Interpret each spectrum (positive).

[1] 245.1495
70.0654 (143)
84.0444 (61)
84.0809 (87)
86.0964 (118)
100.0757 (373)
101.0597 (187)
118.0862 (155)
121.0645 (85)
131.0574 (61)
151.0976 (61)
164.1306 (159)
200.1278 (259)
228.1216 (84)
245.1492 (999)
The ion is C11H21N2O4+. Class: Carboxylic acids and derivatives. (p = 1.00). tR 32 s.
Annotated peaks: m/z 70.0654 C4H8N+ (loss of C7H13NO4); m/z 84.0444 C4H6NO+ (loss of C7H15NO3); m/z 84.0809 C5H10N+ (loss of C6H11NO4); m/z 86.0964 C5H12N+ (loss of C6H9NO4); m/z 100.0757 C5H10NO+ (loss of C6H11NO3); m/z 101.0597 C5H9O2+ (loss of C6H12N2O2); m/z 118.0862 C5H12NO2+ (loss of C6H9NO2); m/z 121.0645 C8H9O+ (loss of C3H12N2O3); m/z 164.1306 C10H16N2+•; m/z 200.1278 C10H18NO3+ (loss of CH3NO); m/z 245.1492 C11H21N2O4+ (precursor)

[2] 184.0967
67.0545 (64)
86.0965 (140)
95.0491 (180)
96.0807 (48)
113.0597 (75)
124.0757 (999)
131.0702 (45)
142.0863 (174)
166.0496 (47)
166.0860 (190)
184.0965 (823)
The ion is C9H14NO3+. (p = 1.00). tR 32 s.
Annotated peaks: m/z 67.0545 C5H7+ (loss of C4H7NO3); m/z 86.0965 C5H12N+ (loss of C4H2O3); m/z 95.0491 C6H7O+ (loss of C3H7NO2); m/z 96.0807 C6H10N+ (loss of C3H4O3); m/z 113.0597 C6H9O2+ (loss of C3H5NO); m/z 124.0757 C7H10NO+ (loss of C2H4O2); m/z 131.0702 C6H11O3+ (loss of C3H3N); m/z 142.0863 C7H12NO2+ (loss of C2H2O); m/z 166.0860 C9H12NO2+ (loss of H2O); m/z 184.0965 C9H14NO3+ (precursor)

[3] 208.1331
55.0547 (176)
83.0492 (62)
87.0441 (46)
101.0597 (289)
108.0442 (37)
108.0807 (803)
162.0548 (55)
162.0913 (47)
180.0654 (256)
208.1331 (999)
The ion is C12H18NO2+. (p = 1.00). tR 33 s.
Annotated peaks: m/z 55.0547 C4H7+ (loss of C8H11NO2); m/z 83.0492 C5H7O+ (loss of C7H11NO); m/z 87.0441 C4H7O2+ (loss of C8H11N); m/z 101.0597 C5H9O2+ (loss of C7H9N); m/z 108.0442 C6H6NO+ (loss of C6H12O); m/z 108.0807 C7H10N+ (loss of C5H8O2); m/z 162.0913 C10H12NO+ (loss of C2H6O); m/z 208.1331 C12H18NO2+ (precursor)

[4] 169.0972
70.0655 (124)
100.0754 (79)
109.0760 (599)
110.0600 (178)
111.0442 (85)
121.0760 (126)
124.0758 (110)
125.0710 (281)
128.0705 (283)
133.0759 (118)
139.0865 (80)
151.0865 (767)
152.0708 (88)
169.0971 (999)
The ion is C8H13N2O2+. (p = 0.99). tR 33 s.
Annotated peaks: m/z 70.0655 C4H8N+ (loss of C4H5NO2); m/z 100.0754 C5H10NO+ (loss of C3H3NO); m/z 109.0760 C6H9N2+ (loss of C2H4O2); m/z 110.0600 C6H8NO+ (loss of C2H5NO); m/z 111.0442 C6H7O2+ (loss of C2H6N2); m/z 121.0760 C7H9N2+ (loss of CH4O2); m/z 124.0758 C7H10NO+ (loss of CH3NO); m/z 125.0710 C6H9N2O+ (loss of C2H4O); m/z 128.0705 C6H10NO2+ (loss of C2H3N); m/z 133.0759 C8H9N2+ (loss of 2 H2O); m/z 139.0865 C7H11N2O+ (loss of CH2O); m/z 151.0865 C8H11N2O+ (loss of H2O); m/z 152.0708 C8H10NO2+ (loss of NH3); m/z 169.0971 C8H13N2O2+ (precursor)

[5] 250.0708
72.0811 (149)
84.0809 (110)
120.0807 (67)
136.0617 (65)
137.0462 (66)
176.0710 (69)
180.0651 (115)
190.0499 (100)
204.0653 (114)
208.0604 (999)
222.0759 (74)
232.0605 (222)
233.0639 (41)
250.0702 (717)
Ion C12H12NO5+, likely [M+H]+ of C12H11NO5; structure open. (p = 0.80). tR 34 s.
Annotated peaks: m/z 120.0807 C8H10N+ (loss of C4H2O5); m/z 176.0710 C10H10NO2+ (loss of C2H2O3); m/z 180.0651 C9H10NO3+ (loss of C3H2O2); m/z 190.0499 C10H8NO3+ (loss of C2H4O2); m/z 204.0653 C11H10NO3+ (loss of CH2O2); m/z 208.0604 C10H10NO4+ (loss of C2H2O); m/z 222.0759 C11H12NO4+ (loss of CO); m/z 232.0605 C12H10NO4+ (loss of H2O); m/z 250.0702 C12H12NO5+ (precursor)

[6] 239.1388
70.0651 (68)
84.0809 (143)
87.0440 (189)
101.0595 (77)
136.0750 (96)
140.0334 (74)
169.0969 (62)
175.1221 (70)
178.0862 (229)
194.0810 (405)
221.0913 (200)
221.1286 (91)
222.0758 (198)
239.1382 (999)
The ion is C12H19N2O3+. (p = 0.99). tR 34 s.
Annotated peaks: m/z 70.0651 C4H8N+ (loss of C8H11NO3); m/z 84.0809 C5H10N+ (loss of C7H9NO3); m/z 87.0440 C4H7O2+ (loss of C8H12N2O); m/z 101.0595 C5H9O2+ (loss of C7H10N2O); m/z 136.0750 C8H10NO+ (loss of C4H9NO2); m/z 140.0334 C6H6NO3+ (loss of C6H13N); m/z 169.0969 C8H13N2O2+ (loss of C4H6O); m/z 175.1221 C11H15N2+ (loss of CH2O2 + H2O); m/z 178.0862 C10H12NO2+ (loss of C2H7NO); m/z 194.0810 C10H12NO3+ (loss of C2H7N); m/z 221.1286 C12H17N2O2+ (loss of H2O); m/z 239.1382 C12H19N2O3+ (precursor)
Ranked candidates for C12H18N2O3 [M+H]+: NCCCNC(Cc1ccc(O)cc1)C(=O)O 0.37; 6-amino-2-(4-hydroxyanilino)hexanoic acid, NCCCCC(Nc1ccc(O)cc1)C(=O)O 0.07; not listed 0.56

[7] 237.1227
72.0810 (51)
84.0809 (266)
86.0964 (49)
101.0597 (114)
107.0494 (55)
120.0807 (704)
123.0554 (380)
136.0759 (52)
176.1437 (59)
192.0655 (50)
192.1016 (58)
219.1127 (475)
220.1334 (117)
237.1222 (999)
Ion C12H17N2O3+, likely [M+H]+ of C12H16N2O3; structure open. (p = 0.74). tR 34 s.
Annotated peaks: m/z 72.0810 C4H10N+ (loss of C8H7NO3); m/z 84.0809 C5H10N+ (loss of C7H7NO3); m/z 86.0964 C5H12N+ (loss of C7H5NO3); m/z 101.0597 C5H9O2+ (loss of C7H8N2O); m/z 107.0494 C7H7O+ (loss of C5H10N2O2); m/z 120.0807 C8H10N+ (loss of C4H7NO3); m/z 123.0554 C6H7N2O+ (loss of C6H10O2); m/z 136.0759 C8H10NO+ (loss of C4H7NO2); m/z 192.0655 C10H10NO3+ (loss of C2H7N); m/z 192.1016 C11H14NO2+ (loss of CH3NO); m/z 219.1127 C12H15N2O2+ (loss of H2O); m/z 237.1222 C12H17N2O3+ (precursor)

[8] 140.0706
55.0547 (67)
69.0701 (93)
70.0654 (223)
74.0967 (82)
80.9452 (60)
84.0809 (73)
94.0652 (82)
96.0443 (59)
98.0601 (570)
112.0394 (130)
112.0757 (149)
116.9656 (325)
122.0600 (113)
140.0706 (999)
The ion is C7H10NO2+. (p = 0.92). tR 35 s.
Annotated peaks: m/z 55.0547 C4H7+ (loss of C3H3NO2); m/z 69.0701 C5H9+ (loss of C2HNO2); m/z 70.0654 C4H8N+ (loss of C3H2O2); m/z 84.0809 C5H10N+ (loss of C2O2); m/z 94.0652 C6H8N+ (loss of CH2O2); m/z 96.0443 C5H6NO+ (loss of C2H4O); m/z 98.0601 C5H8NO+ (loss of C2H2O); m/z 112.0394 C5H6NO2+ (loss of C2H4); m/z 112.0757 C6H10NO+ (loss of CO); m/z 122.0600 C7H8NO+ (loss of H2O); m/z 140.0706 C7H10NO2+ (precursor)

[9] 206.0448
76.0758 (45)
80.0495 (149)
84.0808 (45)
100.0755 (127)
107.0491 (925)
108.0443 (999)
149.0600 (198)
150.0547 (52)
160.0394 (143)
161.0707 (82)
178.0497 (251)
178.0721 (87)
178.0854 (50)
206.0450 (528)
Ion formula probably C10H8NO4+. (p = 0.88). tR 35 s.
Annotated peaks: m/z 107.0491 C7H7O+ (loss of C3HNO3); m/z 108.0443 C6H6NO+ (loss of C4H2O3); m/z 150.0547 C8H8NO2+ (loss of C2O2); m/z 160.0394 C9H6NO2+ (loss of CH2O2); m/z 178.0497 C9H8NO3+ (loss of CO); m/z 206.0450 C10H8NO4+ (precursor)
Ranked candidates for C10H7NO4 [M+H]+: xanthurenic acid, O=C(O)c1cc(O)c2cccc(O)c2n1 0.42; not listed 0.58

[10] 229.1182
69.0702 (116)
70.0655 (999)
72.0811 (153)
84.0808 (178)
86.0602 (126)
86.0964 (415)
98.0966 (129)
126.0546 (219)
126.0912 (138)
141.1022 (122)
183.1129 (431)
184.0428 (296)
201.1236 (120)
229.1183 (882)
Ion C10H17N2O4+, likely [M+H]+ of C10H16N2O4; structure open. Class: Carboxylic acids and derivatives. (p = 0.91). tR 35 s.
Annotated peaks: m/z 69.0702 C5H9+ (loss of C5H8N2O4); m/z 70.0655 C4H8N+ (loss of C6H9NO4); m/z 72.0811 C4H10N+ (loss of C6H7NO4); m/z 84.0808 C5H10N+ (loss of C5H7NO4); m/z 86.0602 C4H8NO+ (loss of C6H9NO3); m/z 86.0964 C5H12N+ (loss of C5H5NO4); m/z 98.0966 C6H12N+ (loss of C4H5NO4); m/z 126.0546 C6H8NO2+ (loss of C4H9NO2); m/z 126.0912 C7H12NO+ (loss of C3H5NO3); m/z 141.1022 C7H13N2O+ (loss of C3H4O3); m/z 183.1129 C9H15N2O2+ (loss of CH2O2); m/z 201.1236 C9H17N2O3+ (loss of CO); m/z 229.1183 C10H17N2O4+ (precursor)

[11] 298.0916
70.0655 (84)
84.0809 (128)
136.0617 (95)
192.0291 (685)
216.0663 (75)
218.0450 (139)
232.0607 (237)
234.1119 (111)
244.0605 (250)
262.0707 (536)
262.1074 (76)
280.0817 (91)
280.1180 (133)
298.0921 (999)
Ion C13H16NO7+, likely [M+H]+ of C13H15NO7; structure open. (p = 0.83). tR 36 s.
Annotated peaks: m/z 70.0655 C4H8N+; m/z 84.0809 C5H10N+; m/z 192.0291 C9H6NO4+ (loss of C4H10O3); m/z 216.0663 C12H10NO3+ (loss of CH6O4); m/z 218.0450 C11H8NO4+ (loss of C2H8O3); m/z 232.0607 C12H10NO4+ (loss of CH6O3); m/z 244.0605 C13H10NO4+ (loss of 3 H2O); m/z 262.0707 C13H12NO5+ (loss of 2 H2O); m/z 280.0817 C13H14NO6+ (loss of H2O); m/z 298.0921 C13H16NO7+ (precursor)

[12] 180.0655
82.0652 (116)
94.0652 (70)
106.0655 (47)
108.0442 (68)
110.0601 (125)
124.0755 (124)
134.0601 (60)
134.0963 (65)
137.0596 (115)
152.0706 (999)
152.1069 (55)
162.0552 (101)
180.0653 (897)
The ion is C9H10NO3+. (p = 0.99). tR 37 s.
Annotated peaks: m/z 82.0652 C5H8N+ (loss of C4H2O3); m/z 94.0652 C6H8N+ (loss of C3H2O3); m/z 106.0655 C7H8N+ (loss of C2H2O3); m/z 108.0442 C6H6NO+ (loss of C3H4O2); m/z 110.0601 C6H8NO+ (loss of C3H2O2); m/z 124.0755 C7H10NO+ (loss of C2O2); m/z 134.0601 C8H8NO+ (loss of CH2O2); m/z 137.0596 C8H9O2+ (loss of HNCO); m/z 152.0706 C8H10NO2+ (loss of CO); m/z 162.0552 C9H8NO2+ (loss of H2O); m/z 180.0653 C9H10NO3+ (precursor)

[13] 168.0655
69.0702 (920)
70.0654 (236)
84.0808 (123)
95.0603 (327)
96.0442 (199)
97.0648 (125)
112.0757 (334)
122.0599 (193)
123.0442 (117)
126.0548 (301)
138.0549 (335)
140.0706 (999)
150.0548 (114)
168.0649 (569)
The ion is C8H10NO3+. (p = 0.99). tR 40 s.
Annotated peaks: m/z 69.0702 C5H9+ (loss of C3HNO3); m/z 70.0654 C4H8N+ (loss of C4H2O3); m/z 84.0808 C5H10N+ (loss of C3O3); m/z 96.0442 C5H6NO+ (loss of C3H4O2); m/z 97.0648 C6H9O+ (loss of C2HNO2); m/z 112.0757 C6H10NO+ (loss of C2O2); m/z 122.0599 C7H8NO+ (loss of CH2O2); m/z 123.0442 C7H7O2+ (loss of CH3NO); m/z 126.0548 C6H8NO2+ (loss of C2H2O); m/z 138.0549 C7H8NO2+ (loss of CH2O); m/z 140.0706 C7H10NO2+ (loss of CO); m/z 150.0548 C8H8NO2+ (loss of H2O); m/z 168.0649 C8H10NO3+ (precursor)

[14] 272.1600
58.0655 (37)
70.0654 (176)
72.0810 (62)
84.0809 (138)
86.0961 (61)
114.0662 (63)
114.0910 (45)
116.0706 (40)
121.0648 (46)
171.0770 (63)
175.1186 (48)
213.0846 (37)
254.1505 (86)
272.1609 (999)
Ion formula probably C12H22N3O4+. (p = 0.75). tR 41 s.
Annotated peaks: m/z 58.0655 C3H8N+; m/z 70.0654 C4H8N+; m/z 72.0810 C4H10N+; m/z 84.0809 C5H10N+ (loss of C7H12N2O4); m/z 86.0961 C5H12N+ (loss of C7H10N2O4); m/z 114.0662 C4H8N3O+ (loss of C8H14O3); m/z 114.0910 C6H12NO+ (loss of C6H10N2O3); m/z 116.0706 C5H10NO2+ (loss of C7H12N2O2); m/z 121.0648 C8H9O+ (loss of C4H13N3O3); m/z 171.0770 C7H11N2O3+ (loss of C5H11NO); m/z 254.1505 C12H20N3O3+ (loss of H2O); m/z 272.1609 C12H22N3O4+ (precursor)

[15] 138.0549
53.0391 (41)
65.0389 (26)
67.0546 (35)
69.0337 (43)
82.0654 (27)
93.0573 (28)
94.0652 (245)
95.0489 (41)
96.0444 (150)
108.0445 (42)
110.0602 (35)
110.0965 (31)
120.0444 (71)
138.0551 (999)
The ion is C7H8NO2+. (p = 1.00). tR 41 s.
Annotated peaks: m/z 53.0391 C4H5+ (loss of C3H3NO2); m/z 65.0389 C5H5+ (loss of C2H3NO2); m/z 67.0546 C5H7+ (loss of C2HNO2); m/z 69.0337 C4H5O+ (loss of C3H3NO); m/z 82.0654 C5H8N+ (loss of C2O2); m/z 93.0573 C6H7N+•; m/z 94.0652 C6H8N+ (loss of CO2); m/z 95.0489 C6H7O+ (loss of HNCO); m/z 96.0444 C5H6NO+ (loss of C2H2O); m/z 108.0445 C6H6NO+ (loss of CH2O); m/z 110.0602 C6H8NO+ (loss of CO); m/z 120.0444 C7H6NO+ (loss of H2O); m/z 138.0551 C7H8NO2+ (precursor)

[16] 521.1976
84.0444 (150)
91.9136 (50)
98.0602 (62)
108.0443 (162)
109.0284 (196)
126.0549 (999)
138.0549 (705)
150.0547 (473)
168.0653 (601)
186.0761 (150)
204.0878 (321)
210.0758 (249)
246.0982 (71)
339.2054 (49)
[M+H-H2O]+ of C21H34N2O14: (DAG)(NAM)-None, CC(=O)NC1C(OC2C(CO)OC(O)C(NC(C)=O)C2OC(C)C(=O)O)OC(COC(C)=O)C(O)C1O, or an isomer much like it. Class: Organooxygen compounds. (p = 0.91). tR 42 s.
Annotated peaks: m/z 84.0444 C4H6NO+; m/z 98.0602 C5H8NO+; m/z 108.0443 C6H6NO+; m/z 109.0284 C6H5O2+; m/z 126.0549 C6H8NO2+; m/z 138.0549 C7H8NO2+; m/z 150.0547 C8H8NO2+; m/z 168.0653 C8H10NO3+; m/z 186.0761 C8H12NO4+; m/z 210.0758 C10H12NO4+; m/z 246.0982 C10H16NO6+
Ranked candidates for C21H34N2O14 [M+H-H2O]+: (DAG)(NAM)-None, CC(=O)NC1C(OC2C(CO)OC(O)C(NC(C)=O)C2OC(C)C(=O)O)OC(COC(C)=O)C(O)C1O 0.23; (NAG)(DAM)-None, CC(=O)NC1C(OC2C(COC(C)=O)OC(O)C(NC(C)=O)C2OC(C)C(=O)O)OC(CO)C(O)C1O 0.07; CC(=O)NC1C(O)OC(CO)C(OC2OC(COC(C)=O)C(O)C(OC(C)C(=O)O)C2NC(C)=O)C1O (in silico) 0.04; not listed 0.66

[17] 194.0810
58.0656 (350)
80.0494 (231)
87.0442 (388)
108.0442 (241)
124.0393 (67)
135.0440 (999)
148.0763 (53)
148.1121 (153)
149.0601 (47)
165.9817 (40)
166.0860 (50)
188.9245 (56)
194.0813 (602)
The ion is C10H12NO3+. (p = 0.99). tR 43 s.
Annotated peaks: m/z 58.0656 C3H8N+ (loss of C7H4O3); m/z 80.0494 C5H6N+ (loss of C5H6O3); m/z 87.0442 C4H7O2+ (loss of C6H5NO); m/z 108.0442 C6H6NO+ (loss of C4H6O2); m/z 124.0393 C6H6NO2+ (loss of C4H6O); m/z 135.0440 C8H7O2+ (loss of C2H5NO); m/z 148.0763 C9H10NO+ (loss of CH2O2); m/z 149.0601 C9H9O2+ (loss of CH3NO); m/z 166.0860 C9H12NO2+ (loss of CO); m/z 194.0813 C10H12NO3+ (precursor)

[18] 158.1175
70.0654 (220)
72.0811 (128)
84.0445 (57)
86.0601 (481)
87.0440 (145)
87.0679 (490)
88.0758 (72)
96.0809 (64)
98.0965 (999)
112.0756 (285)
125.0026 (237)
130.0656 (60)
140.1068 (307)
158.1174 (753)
The ion is C8H16NO2+. (p = 0.99). tR 46 s.
Annotated peaks: m/z 70.0654 C4H8N+ (loss of C4H8O2); m/z 72.0811 C4H10N+ (loss of C4H6O2); m/z 84.0445 C4H6NO+ (loss of C4H10O); m/z 86.0601 C4H8NO+ (loss of C4H8O); m/z 87.0440 C4H7O2+ (loss of C4H9N); m/z 88.0758 C4H10NO+ (loss of C4H6O); m/z 96.0809 C6H10N+ (loss of C2H6O2); m/z 98.0965 C6H12N+ (loss of C2H4O2); m/z 112.0756 C6H10NO+ (loss of C2H6O); m/z 140.1068 C8H14NO+ (loss of H2O); m/z 158.1174 C8H16NO2+ (precursor)

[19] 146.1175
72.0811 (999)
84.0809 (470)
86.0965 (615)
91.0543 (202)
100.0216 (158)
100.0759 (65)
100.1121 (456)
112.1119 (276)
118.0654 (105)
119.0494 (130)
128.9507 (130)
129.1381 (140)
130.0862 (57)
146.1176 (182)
The ion is C7H16NO2+. (p = 1.00). tR 46 s.
Annotated peaks: m/z 72.0811 C4H10N+ (loss of C3H6O2); m/z 84.0809 C5H10N+ (loss of C2H6O2); m/z 86.0965 C5H12N+ (loss of C2H4O2); m/z 100.0759 C5H10NO+ (loss of C2H6O); m/z 100.1121 C6H14N+ (loss of CH2O2); m/z 130.0862 C6H12NO2+ (loss of CH4); m/z 146.1176 C7H16NO2+ (precursor)

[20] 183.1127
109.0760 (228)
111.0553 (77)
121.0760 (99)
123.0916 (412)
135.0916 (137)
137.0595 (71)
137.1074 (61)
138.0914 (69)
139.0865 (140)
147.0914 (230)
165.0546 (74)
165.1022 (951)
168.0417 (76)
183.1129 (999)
The ion is C9H15N2O2+. (p = 0.99). tR 46 s.
Annotated peaks: m/z 109.0760 C6H9N2+ (loss of C3H6O2); m/z 111.0553 C5H7N2O+ (loss of C4H8O); m/z 121.0760 C7H9N2+ (loss of C2H6O2); m/z 123.0916 C7H11N2+ (loss of C2H4O2); m/z 135.0916 C8H11N2+ (loss of CH4O2); m/z 137.0595 C8H9O2+ (loss of CH6N2); m/z 137.1074 C8H13N2+ (loss of CH2O2); m/z 138.0914 C8H12NO+ (loss of CH3NO); m/z 139.0865 C7H11N2O+ (loss of C2H4O); m/z 147.0914 C9H11N2+ (loss of 2 H2O); m/z 165.1022 C9H13N2O+ (loss of H2O); m/z 183.1129 C9H15N2O2+ (precursor)

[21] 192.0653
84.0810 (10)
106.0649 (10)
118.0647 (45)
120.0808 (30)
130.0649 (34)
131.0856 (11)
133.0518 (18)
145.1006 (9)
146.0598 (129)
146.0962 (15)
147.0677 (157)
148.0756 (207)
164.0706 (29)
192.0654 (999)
Ion C10H10NO3+, likely [M+H]+ of C10H9NO3; structure open. (p = 0.96). tR 48 s.
Annotated peaks: m/z 106.0649 C7H8N+ (loss of C3H2O3); m/z 118.0647 C8H8N+ (loss of C2H2O3); m/z 120.0808 C8H10N+ (loss of C2O3); m/z 130.0649 C9H8N+ (loss of CH2O3); m/z 146.0598 C9H8NO+ (loss of CH2O2); m/z 147.0677 C9H9NO+•; m/z 148.0756 C9H10NO+ (loss of CO2); m/z 164.0706 C9H10NO2+ (loss of CO); m/z 192.0654 C10H10NO3+ (precursor)

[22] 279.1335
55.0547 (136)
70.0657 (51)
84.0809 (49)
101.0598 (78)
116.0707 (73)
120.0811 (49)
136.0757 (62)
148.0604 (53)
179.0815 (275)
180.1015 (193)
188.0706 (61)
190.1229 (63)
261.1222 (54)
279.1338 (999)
Ion C14H19N2O4+, likely [M+H]+ of C14H18N2O4; structure open. (p = 0.71). tR 50 s.
Annotated peaks: m/z 55.0547 C4H7+; m/z 70.0657 C4H8N+; m/z 84.0809 C5H10N+ (loss of C9H9NO4); m/z 101.0598 C5H9O2+ (loss of C9H10N2O2); m/z 116.0707 C5H10NO2+ (loss of C9H9NO2); m/z 120.0811 C8H10N+ (loss of C6H9NO4); m/z 136.0757 C8H10NO+ (loss of C6H9NO3); m/z 148.0604 C5H10NO4+ (loss of C9H9N); m/z 179.0815 C9H11N2O2+ (loss of C5H8O2); m/z 180.1015 C10H14NO2+ (loss of C4H5NO2); m/z 188.0706 C11H10NO2+ (loss of C3H9NO2); m/z 190.1229 C12H16NO+ (loss of C2H3NO3); m/z 279.1338 C14H19N2O4+ (precursor)

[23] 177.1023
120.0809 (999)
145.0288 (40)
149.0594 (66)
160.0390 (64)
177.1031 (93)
The ion is C10H13N2O+. (p = 0.96). tR 51 s.
Annotated peaks: m/z 120.0809 C8H10N+ (loss of C2H3NO); m/z 177.1031 C10H13N2O+ (precursor)
Ranked candidates for C10H12N2O [M+H]+: 2-amino-1-(2,3-dihydroindol-1-yl)ethanone, NCC(=O)N1CCc2ccccc21 0.13; not listed 0.87

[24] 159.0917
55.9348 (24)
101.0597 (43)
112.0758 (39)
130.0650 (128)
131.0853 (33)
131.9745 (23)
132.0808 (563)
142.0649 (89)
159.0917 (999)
Ion C10H11N2+, likely [M+H]+ of C10H10N2; structure open. (p = 0.78). tR 53 s.
Annotated peaks: m/z 130.0650 C9H8N+ (loss of CH3N); m/z 132.0808 C9H10N+ (loss of HCN); m/z 142.0649 C10H8N+ (loss of NH3); m/z 159.0917 C10H11N2+ (precursor)
Ranked candidates for C10H10N2 [M+H]+: 1,2,3,4-tetrahydropyrrolo[2,3-b]indole, c1ccc2c3c([nH]c2c1)NCC3 0.14; not listed 0.86

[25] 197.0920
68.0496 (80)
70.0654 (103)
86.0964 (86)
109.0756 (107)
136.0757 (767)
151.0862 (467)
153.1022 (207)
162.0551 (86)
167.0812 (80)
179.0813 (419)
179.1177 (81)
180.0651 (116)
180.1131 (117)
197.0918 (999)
The ion is C9H13N2O3+. (p = 1.00). tR 54 s.
Annotated peaks: m/z 68.0496 C4H6N+ (loss of C5H7NO3); m/z 70.0654 C4H8N+ (loss of C5H5NO3); m/z 109.0756 C6H9N2+ (loss of C3H4O3); m/z 136.0757 C8H10NO+ (loss of CH3NO2); m/z 151.0862 C8H11N2O+ (loss of CH2O2); m/z 153.1022 C8H13N2O+ (loss of CO2); m/z 162.0551 C9H8NO2+ (loss of H2O + NH3); m/z 167.0812 C8H11N2O2+ (loss of CH2O); m/z 179.0813 C9H11N2O2+ (loss of H2O); m/z 180.0651 C9H10NO3+ (loss of NH3); m/z 197.0918 C9H13N2O3+ (precursor)

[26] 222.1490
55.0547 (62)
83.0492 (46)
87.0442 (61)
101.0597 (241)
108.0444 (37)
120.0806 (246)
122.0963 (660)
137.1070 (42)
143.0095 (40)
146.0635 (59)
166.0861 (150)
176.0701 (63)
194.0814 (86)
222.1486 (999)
The ion is C13H20NO2+. (p = 1.00). tR 55 s.
Annotated peaks: m/z 55.0547 C4H7+ (loss of C9H13NO2); m/z 83.0492 C5H7O+ (loss of C8H13NO); m/z 87.0442 C4H7O2+ (loss of C9H13N); m/z 101.0597 C5H9O2+ (loss of C8H11N); m/z 108.0444 C6H6NO+ (loss of C7H14O); m/z 120.0806 C8H10N+ (loss of C5H10O2); m/z 122.0963 C8H12N+ (loss of C5H8O2); m/z 166.0861 C9H12NO2+ (loss of C4H8); m/z 222.1486 C13H20NO2+ (precursor)

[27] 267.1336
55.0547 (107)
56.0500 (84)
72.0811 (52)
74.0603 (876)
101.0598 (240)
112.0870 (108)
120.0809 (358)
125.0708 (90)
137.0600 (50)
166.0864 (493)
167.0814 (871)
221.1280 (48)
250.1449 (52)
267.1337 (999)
Ion C13H19N2O4+, likely [M+H]+ of C13H18N2O4; structure open. Class: Carboxylic acids and derivatives. (p = 0.96). tR 56 s.
Annotated peaks: m/z 55.0547 C4H7+; m/z 56.0500 C3H6N+; m/z 72.0811 C4H10N+ (loss of C9H9NO4); m/z 74.0603 C3H8NO+ (loss of C10H11NO3); m/z 101.0598 C5H9O2+ (loss of C8H10N2O2); m/z 120.0809 C8H10N+ (loss of C5H9NO4); m/z 125.0708 C6H9N2O+ (loss of C7H10O3); m/z 137.0600 C8H9O2+ (loss of C5H10N2O2); m/z 166.0864 C9H12NO2+ (loss of C4H7NO2); m/z 167.0814 C8H11N2O2+ (loss of C5H8O2); m/z 221.1280 C12H17N2O2+ (loss of CH2O2); m/z 267.1337 C13H19N2O4+ (precursor)
Ranked candidates for C13H18N2O4 [M+H]+: H-Thr-Phe-OH, CC(O)C(N)C(=O)NC(Cc1ccccc1)C(=O)O 0.30; not listed 0.70

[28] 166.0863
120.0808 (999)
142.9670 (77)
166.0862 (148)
The ion is C9H12NO2+. Class: Carboxylic acids and derivatives. (p = 1.00). tR 58 s.
Annotated peaks: m/z 120.0808 C8H10N+ (loss of CH2O2); m/z 166.0862 C9H12NO2+ (precursor)

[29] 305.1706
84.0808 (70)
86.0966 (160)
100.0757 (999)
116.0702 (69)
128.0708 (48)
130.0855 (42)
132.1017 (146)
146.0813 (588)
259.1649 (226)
Ion C13H25N2O6+, likely [M+H]+ of C13H24N2O6; structure open. Class: Carboxylic acids and derivatives. (p = 0.99). tR 58 s.
Annotated peaks: m/z 84.0808 C5H10N+; m/z 86.0966 C5H12N+; m/z 100.0757 C5H10NO+; m/z 116.0702 C5H10NO2+ (loss of C8H15NO4); m/z 128.0708 C6H10NO2+ (loss of C7H15NO4); m/z 130.0855 C6H12NO2+ (loss of C7H13NO4); m/z 132.1017 C6H14NO2+ (loss of C7H11NO4); m/z 146.0813 C6H12NO3+ (loss of C7H13NO3); m/z 259.1649 C12H23N2O4+ (loss of CH2O2)
Ranked candidates for C13H24N2O6 [M+H]+: CCC(C)C(NC(=O)C(NC(C)C(=O)O)C(C)O)C(=O)O (in silico) 0.05; CCC(C)C(NC(=O)C(C)NC(C(=O)O)C(C)O)C(=O)O (in silico) 0.05; not listed 0.90

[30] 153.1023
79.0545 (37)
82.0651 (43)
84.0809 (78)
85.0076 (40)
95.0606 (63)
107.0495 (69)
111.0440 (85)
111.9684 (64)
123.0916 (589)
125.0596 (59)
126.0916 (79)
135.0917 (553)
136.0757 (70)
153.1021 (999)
The ion is C8H13N2O+. (p = 0.98). tR 60 s.
Annotated peaks: m/z 79.0545 C6H7+ (loss of C2H6N2O); m/z 82.0651 C5H8N+ (loss of C3H5NO); m/z 84.0809 C5H10N+ (loss of C3H3NO); m/z 95.0606 C5H7N2+ (loss of C3H6O); m/z 107.0495 C7H7O+ (loss of CH6N2); m/z 123.0916 C7H11N2+ (loss of CH2O); m/z 126.0916 C7H12NO+ (loss of HCN); m/z 135.0917 C8H11N2+ (loss of H2O); m/z 136.0757 C8H10NO+ (loss of NH3); m/z 153.1021 C8H13N2O+ (precursor)
Ranked candidates for C8H12N2O [M+H]+: 2-(3,6-dimethylpyrazin-2-yl)ethanol, Cc1cnc(C)c(CCO)n1 0.12; Cc1cnc(CCO)c(C)n1 (in silico) 0.04; not listed 0.84

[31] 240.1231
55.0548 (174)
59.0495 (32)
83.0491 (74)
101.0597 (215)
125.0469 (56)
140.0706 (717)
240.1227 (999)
The ion is C12H18NO4+. (p = 0.99). tR 60 s.
Annotated peaks: m/z 55.0548 C4H7+ (loss of C8H11NO4); m/z 59.0495 C3H7O+ (loss of C9H11NO3); m/z 83.0491 C5H7O+ (loss of C7H11NO3); m/z 101.0597 C5H9O2+ (loss of C7H9NO2); m/z 140.0706 C7H10NO2+ (loss of C5H8O2); m/z 240.1227 C12H18NO4+ (precursor)
Ranked candidates for C12H17NO4 [M+H]+: CCc1c(O)c(=O)ccn1CCCCC(=O)O (in silico) 0.17; not listed 0.83

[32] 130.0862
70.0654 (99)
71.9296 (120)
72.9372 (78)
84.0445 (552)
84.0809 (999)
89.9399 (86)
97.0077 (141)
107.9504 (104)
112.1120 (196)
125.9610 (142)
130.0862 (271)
Ion C6H12NO2+, likely [M+H]+ of C6H11NO2; structure open. Class: Carboxylic acids and derivatives. (p = 0.95). tR 67 s.
Annotated peaks: m/z 70.0654 C4H8N+ (loss of C2H4O2); m/z 84.0445 C4H6NO+ (loss of C2H6O); m/z 84.0809 C5H10N+ (loss of CH2O2); m/z 130.0862 C6H12NO2+ (precursor)
Ranked candidates for C6H11NO2 [M+H]+: Pipecolic acid, O=C(O)C1CCCCN1 0.24; N-Methyl-L-proline, CN1CCCC1C(=O)O 0.04; not listed 0.72

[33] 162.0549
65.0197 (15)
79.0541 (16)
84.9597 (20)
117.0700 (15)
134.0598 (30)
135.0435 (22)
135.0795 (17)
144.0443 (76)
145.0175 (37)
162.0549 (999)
Ion C9H8NO2+, likely [M+H]+ of C9H7NO2; structure open. (p = 0.94). tR 69 s.
Annotated peaks: m/z 79.0541 C6H7+ (loss of C3HNO2); m/z 134.0598 C8H8NO+ (loss of CO); m/z 135.0435 C8H7O2+ (loss of HCN); m/z 144.0443 C9H6NO+ (loss of H2O); m/z 162.0549 C9H8NO2+ (precursor)
Ranked candidates for C9H7NO2 [M+H]+: 3-iminoindene-2,5-diol, N=C1C(O)=Cc2ccc(O)cc21 0.17; Quinoline-4,8-diol, Oc1ccnc2c(O)cccc12 0.10; 7-isocyano-1-oxaspiro[4.4]nona-3,6-dien-2-one, [C-]#[N+]C1=CC2(C=CC(=O)O2)CC1 0.05; Jineol, Oc1cnc2c(O)cccc2c1 0.05; not listed 0.63

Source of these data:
Organism: Mus musculus
Mass spectrometer: Q Exactive
Material: feces
Social defeat: SHC
Method: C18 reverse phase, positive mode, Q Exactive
Treatment: vehicle (borate-buffered saline)
Time: day 48
Setting: chronic disruption of rhythms
Strain: C57BL/6N
Latitude and longitude as deposited: 40.10 N, 107.25 W
Data set: ONR Primary - Stool
Tags: GNPS, stool, sleep, metabolomics
MassIVE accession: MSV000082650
